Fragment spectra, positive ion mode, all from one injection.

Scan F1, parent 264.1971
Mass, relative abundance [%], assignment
51.0278, 5, 
134.0603, 32, C8H8NO+
148.0755, 10, 
176.1937, 5, 
246.1858, 57, C16H24NO+ (loss of H2O)
264.1959, 100, precursor
Call: C16H26NO2+; most likely C16H25NO2 as [M+H]+. No structure assigned. Confidence 0.95. Observed at 35.8 min.

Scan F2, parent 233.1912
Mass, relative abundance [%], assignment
67.0552, 23, C5H7+
81.0707, 28, C6H9+
95.0862, 32, C7H11+
107.0860, 16, C8H11+
109.1016, 31, C8H13+
121.1016, 28, C9H13+
133.1014, 25, C10H13+
135.1171, 24, C10H15+ (loss of C6H10O)
215.1797, 28, 
233.1899, 100, precursor
Call: The ion is C16H25O+. Confidence 1.00. Observed at 35.8 min.

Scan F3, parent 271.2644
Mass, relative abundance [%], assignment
55.0553, 10, C4H7+
57.0709, 48, C4H9+
69.0708, 22, C5H9+
71.0865, 28, C5H11+
83.0864, 13, C6H11+
85.1021, 15, C6H13+
97.1017, 11, C7H13+
103.0759, 37, C5H11O2+
117.0915, 18, C6H13O2+
271.2632, 100, precursor
Call: C17H35O2+; most likely C17H34O2 as [M+H]+. No structure assigned. Likely class: Fatty Acyls. Confidence 0.99. Observed at 35.8 min.
Structure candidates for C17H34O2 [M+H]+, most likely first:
Methyl hexadecanoate, CCCCCCCCCCCCCCCC(=O)OC, p=38%
not listed, p=62%

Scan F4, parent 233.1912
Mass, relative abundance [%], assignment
67.0552, 22, C5H7+
81.0707, 26, C6H9+
93.0706, 19, C7H9+
95.0862, 33, C7H11+
109.1017, 26, C8H13+
121.1016, 24, C9H13+
133.1013, 20, C10H13+
135.1168, 25, C10H15+ (loss of C6H10O)
215.1795, 30, 
233.1901, 100, precursor
Call: The ion is C16H25O+. Confidence 1.00. Observed at 35.8 min.

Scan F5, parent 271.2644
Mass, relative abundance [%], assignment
55.0553, 12, C4H7+
57.0709, 56, C4H9+
69.0708, 22, C5H9+
71.0865, 29, C5H11+
83.0864, 22, C6H11+
85.1021, 15, C6H13+
97.1019, 14, C7H13+
103.0760, 40, C5H11O2+
117.0916, 25, C6H13O2+
271.2632, 100, precursor
Call: C17H35O2+; most likely C17H34O2 as [M+H]+. No structure assigned. Confidence 0.99. Observed at 35.8 min.
Structure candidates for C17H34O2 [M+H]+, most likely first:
Methyl hexadecanoate, CCCCCCCCCCCCCCCC(=O)OC, p=38%
not listed, p=62%

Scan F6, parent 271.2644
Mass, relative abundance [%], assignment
55.0553, 14, C4H7+
57.0710, 54, C4H9+
69.0708, 21, C5H9+
71.0865, 26, C5H11+
83.0864, 16, C6H11+
85.1020, 16, C6H13+
97.1020, 13, C7H13+
103.0760, 38, C5H11O2+
117.0913, 22, C6H13O2+
271.2632, 100, precursor
Call: C17H35O2+; most likely C17H34O2 as [M+H]+. No structure assigned. Confidence 0.99. Observed at 35.8 min.
Structure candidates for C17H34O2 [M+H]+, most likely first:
Methyl hexadecanoate, CCCCCCCCCCCCCCCC(=O)OC, p=38%
not listed, p=62%

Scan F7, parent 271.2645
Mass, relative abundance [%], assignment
55.0553, 12, C4H7+
57.0710, 47, C4H9+
69.0708, 24, C5H9+
71.0864, 28, C5H11+
83.0863, 20, C6H11+
85.1020, 18, C6H13+
97.1020, 15, C7H13+
103.0760, 35, C5H11O2+
117.0915, 21, C6H13O2+
271.2631, 100, precursor
Call: C17H35O2+; most likely C17H34O2 as [M+H]+. No structure assigned. Likely class: Fatty Acyls. Confidence 0.99. Observed at 35.9 min.
Structure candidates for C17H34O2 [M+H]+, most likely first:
Methyl hexadecanoate, CCCCCCCCCCCCCCCC(=O)OC, p=38%
not listed, p=62%

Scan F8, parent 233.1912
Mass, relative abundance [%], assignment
67.0552, 19, C5H7+
81.0708, 26, C6H9+
93.0706, 20, C7H9+
95.0862, 29, C7H11+
109.1016, 25, C8H13+
121.1016, 25, C9H13+
133.1013, 21, C10H13+
135.1169, 23, C10H15+ (loss of C6H10O)
215.1795, 24, 
233.1900, 100, precursor
Call: The ion is C16H25O+. Confidence 1.00. Observed at 35.8 min.

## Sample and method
Source: Streptomyces coelicolor
MS platform: Diones UltiMate 3000
Study design: UPLC-MS/MS of crude extracts from Streptomyces coelicolor strains, apparently including mutants named actAB, soxR and 511, 145.
Preparation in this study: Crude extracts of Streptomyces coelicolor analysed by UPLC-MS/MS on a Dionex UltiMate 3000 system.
Data set: Streptomyces data August 2019
